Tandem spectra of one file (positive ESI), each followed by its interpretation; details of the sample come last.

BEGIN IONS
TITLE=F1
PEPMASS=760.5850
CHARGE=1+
571.550 51
570.545 9 C35H72NO4+
185.076 9
184.073 100
END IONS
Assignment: PC 34:1, C42H82NO8P, [M+H]+; phosphatidylcholine by its class-specific fragments. Observed at 978 s. Collision energy 27.5.

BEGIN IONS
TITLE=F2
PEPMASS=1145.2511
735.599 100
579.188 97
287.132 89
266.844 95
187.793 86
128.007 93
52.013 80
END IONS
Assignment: Unassigned. Observed at 1001 s. Collision energy 27.5.

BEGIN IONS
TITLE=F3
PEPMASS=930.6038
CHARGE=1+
654.551 5
653.549 100
627.532 6 C41H71O4+
341.304 16 C21H41O3+
267.268 5 C18H35O+
159.116 6 C12H15+
145.101 6 C11H13+
133.101 7 C10H13+
131.085 10 C10H11+
123.116 6 C9H15+
121.101 6 C9H13+
119.085 9 C9H11+
117.070 8 C9H9+
109.101 12 C8H13+
107.085 6 C8H11+
105.070 7 C8H9+
97.101 10 C7H13+
95.085 22 C7H11+
93.070 10 C7H9+
91.054 10 C7H7+
85.101 11 C6H13+
83.085 9 C6H11+
81.070 16 C6H9+
79.054 7 C6H7+
71.086 12 C5H11+
69.070 5 C5H9+
67.054 11 C5H7+
57.070 15 C4H9+
55.054 4 C4H7+
END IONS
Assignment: Fragments are those of a phosphatidylinositol. Mass fits PI 40:5, C49H85O13P, as [M+NH4]+. Observed at 1007 s. Collision energy 27.5.

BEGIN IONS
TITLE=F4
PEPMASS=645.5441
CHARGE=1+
361.272 9 C23H37O3+
341.304 100 C21H41O3+
287.236 46 C20H31O+
285.277 4
269.226 34 C20H29+
259.241 10 C19H31+
245.226 7 C18H29+
203.179 27 C15H23+
199.148 7 C15H19+
189.163 11 C14H21+
187.147 4 C14H19+
185.132 8 C14H17+
175.148 8 C13H19+
171.116 9 C13H15+
161.132 6 C12H17+
147.116 4 C11H15+
145.101 5 C11H13+
135.117 4 C10H15+
133.101 8 C10H13+
131.086 5 C10H11+
123.116 5 C9H15+
121.101 8 C9H13+
119.085 6 C9H11+
109.101 10 C8H13+
105.070 6 C8H9+
97.101 7 C7H13+
95.085 14 C7H11+
85.101 9 C6H13+
85.065 4 C5H9O+
83.086 5 C6H11+
81.070 11 C6H9+
71.086 13 C5H11+
69.070 4 C5H9+
67.054 8 C5H7+
57.070 15 C4H9+
57.034 4 C3H5O+
END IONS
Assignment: Ion C41H73O5+, likely [M+H]+ of C41H72O5; structure open. Likely class: Glycerolipids. Observed at 1008 s. Collision energy 27.5.

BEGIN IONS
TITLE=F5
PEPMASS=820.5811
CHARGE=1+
184.073 100
86.096 4 C5H12N+
END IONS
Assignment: Ion C47H83NO8P+, likely [M+H]+ of C47H82NO8P; structure open. Observed at 1021 s. Collision energy 27.5.

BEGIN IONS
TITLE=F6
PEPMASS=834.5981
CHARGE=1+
184.073 100
86.096 4 C5H12N+
END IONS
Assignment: [M+H]+ of PC 40:6, C48H84NO8P. Observed at 1038 s. Collision energy 27.5.

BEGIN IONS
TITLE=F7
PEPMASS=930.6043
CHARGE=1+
654.552 5
653.549 100
341.305 15 C21H41O3+
267.268 5 C18H35O+
203.179 6 C15H23+
145.101 5 C11H13+
133.101 7 C10H13+
131.085 7 C10H11+
123.117 6 C9H15+
121.101 6 C9H13+
119.085 12 C9H11+
117.069 4 C9H9+
111.117 4 C8H15+
109.101 10 C8H13+
107.085 6 C8H11+
105.070 9 C8H9+
97.101 10 C7H13+
95.085 20 C7H11+
93.070 9 C7H9+
91.054 12 C7H7+
85.101 12 C6H13+
83.085 8 C6H11+
81.070 18 C6H9+
79.054 7 C6H7+
71.086 15 C5H11+
69.070 7 C5H9+
67.054 11 C5H7+
57.070 15 C4H9+
END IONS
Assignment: Fragments are those of a phosphatidylinositol. Mass fits PI 40:5, C49H85O13P, as [M+NH4]+. Observed at 1041 s. Collision energy 27.5.

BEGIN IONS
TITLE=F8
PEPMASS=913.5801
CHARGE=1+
653.550 100 C43H73O4+
369.277 8 C18H42O5P+
341.304 49 C21H41O3+
295.240 18 C15H36O3P+
284.022 8
283.018 29
203.179 16 C15H23+
184.073 24
155.010 9 C3H8O5P+
147.117 7 C11H15+
145.101 16 C11H13+
143.085 8 C11H11+
137.132 8 C10H17+
133.101 17 C10H13+
131.086 17 C10H11+
123.117 20 C9H15+
121.101 13 C9H13+
119.085 29 C9H11+
117.070 13 C9H9+
111.117 8 C8H15+
109.101 33 C8H13+
107.085 10 C8H11+
105.070 20 C8H9+
97.101 20 C7H13+
95.085 51 C7H11+
93.070 31 C7H9+
91.054 34 C7H7+
85.101 33 C6H13+
83.086 21 C6H11+
81.070 49 C6H9+
79.054 19 C6H7+
71.086 39 C5H11+
69.070 14 C5H9+
67.054 30 C5H7+
57.070 40 C4H9+
55.054 8 C4H7+
END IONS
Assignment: [M+H]+ of PI 40:5, C49H85O13P. Observed at 1044 s. Collision energy 27.5.

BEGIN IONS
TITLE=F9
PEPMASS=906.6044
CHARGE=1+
629.549 100 C41H73O4+
341.304 4 C21H41O3+
267.268 4 C18H35O+
163.148 9 C12H19+
123.117 5 C9H15+
121.101 6 C9H13+
109.101 9 C8H13+
107.085 7 C8H11+
97.101 8 C7H13+
95.085 15 C7H11+
93.070 9 C7H9+
85.101 9 C6H13+
83.085 6 C6H11+
81.070 12 C6H9+
79.054 4 C6H7+
71.086 10 C5H11+
69.950 4
67.054 7 C5H7+
57.070 9 C4H9+
END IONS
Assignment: Level 3: PI 38:3 | C47H85O13P | [M+NH4]+. Observed at 1048 s. Collision energy 27.5.

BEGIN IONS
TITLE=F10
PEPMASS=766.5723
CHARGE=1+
184.073 100
86.096 4 C5H12N+
END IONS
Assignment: Lipid: PC O-36:5 (C44H80NO7P, [M+H]+). Observed at 1053 s. Collision energy 27.5.

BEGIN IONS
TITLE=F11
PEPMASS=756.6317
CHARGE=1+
282.278 11 C18H36NO+
264.268 100 C18H34N+
252.268 9 C17H34N+
186.077 13
185.077 16
184.073 57
END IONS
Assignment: [M+H]+ of HexCer 18:1;O2/20:0, C44H85NO8 (rule-based lipid annotation). Double-bond positions are not determined. Observed at 1054 s. Collision energy 27.5.

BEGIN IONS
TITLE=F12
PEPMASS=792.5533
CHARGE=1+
184.073 100
86.096 4 C5H12N+
END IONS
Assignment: Best ion formula, uncertain: C45H79NO8P+. Observed at 1055 s. Collision energy 27.5.

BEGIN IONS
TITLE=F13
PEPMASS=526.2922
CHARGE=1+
385.273 100 C25H37O3+
159.117 4 C12H15+
145.101 7 C11H13+
133.101 9 C10H13+
133.086 5
131.085 8 C10H11+
121.101 7 C9H13+
119.085 12 C9H11+
117.070 6 C9H9+
109.101 4 C8H13+
107.085 9 C8H11+
105.070 9 C8H9+
95.085 13 C7H11+
93.070 16 C7H9+
91.054 12 C7H7+
89.060 6
81.070 12 C6H9+
79.054 11 C6H7+
67.054 13 C5H7+
END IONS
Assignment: Lipid: LPE 22:6 (C27H44NO7P, [M+H]+). Observed at 1061 s. Collision energy 27.5.

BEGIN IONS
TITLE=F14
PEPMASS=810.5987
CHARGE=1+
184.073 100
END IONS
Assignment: [M+H]+ of PC 38:4, C46H84NO8P. Observed at 1072 s. Collision energy 27.5.

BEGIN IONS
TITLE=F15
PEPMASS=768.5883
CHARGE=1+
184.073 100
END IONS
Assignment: ether phosphatidylcholine; PC O-36:4; C44H82NO7P; [M+H]+. Observed at 1075 s. Collision energy 27.5.

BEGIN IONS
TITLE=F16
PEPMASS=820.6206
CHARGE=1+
184.073 100
86.096 4 C5H12N+
END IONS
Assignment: [M+H]+ of PC O-40:6, C48H86NO7P (rule-based lipid annotation). Observed at 1080 s. Collision energy 27.5.

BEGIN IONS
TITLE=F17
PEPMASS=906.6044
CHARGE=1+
629.549 77 C41H73O4+
341.304 100 C21H41O3+
271.241 7 C20H31+
267.267 6 C18H35O+
205.195 10 C15H25+
135.116 9 C10H15+
123.117 8 C9H15+
121.101 11 C9H13+
111.117 5 C8H15+
109.101 13 C8H13+
107.085 9 C8H11+
97.101 10 C7H13+
95.085 22 C7H11+
93.070 13 C7H9+
85.101 13 C6H13+
83.085 9 C6H11+
81.070 14 C6H9+
79.054 5 C6H7+
71.086 15 C5H11+
69.070 5 C5H9+
67.054 8 C5H7+
57.070 13 C4H9+
END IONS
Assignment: PI 38:3, C47H85O13P, [M+NH4]+; phosphatidylinositol by its class-specific fragments. Observed at 1081 s. Collision energy 27.5.

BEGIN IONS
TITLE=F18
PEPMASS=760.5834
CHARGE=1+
185.077 12
184.073 100
86.096 4 C5H12N+
END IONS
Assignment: Ion C42H83NO8P+, likely [M+H]+ of C42H82NO8P; structure open. Likely class: Glycerophospholipids. Observed at 1100 s. Collision energy 27.5.

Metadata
MS platform: Thermo Q Exactive Orbitrap
Method: positive mode
Run type: pooled QC
Sample metadata: chromatography: Reversed phase; Imtakt Cadenza CD-C18 (150 x 2.1mm, 3um); material: Heart; treatment: High Fat Diet; genotype: CHCHD10 S55L Het
Title: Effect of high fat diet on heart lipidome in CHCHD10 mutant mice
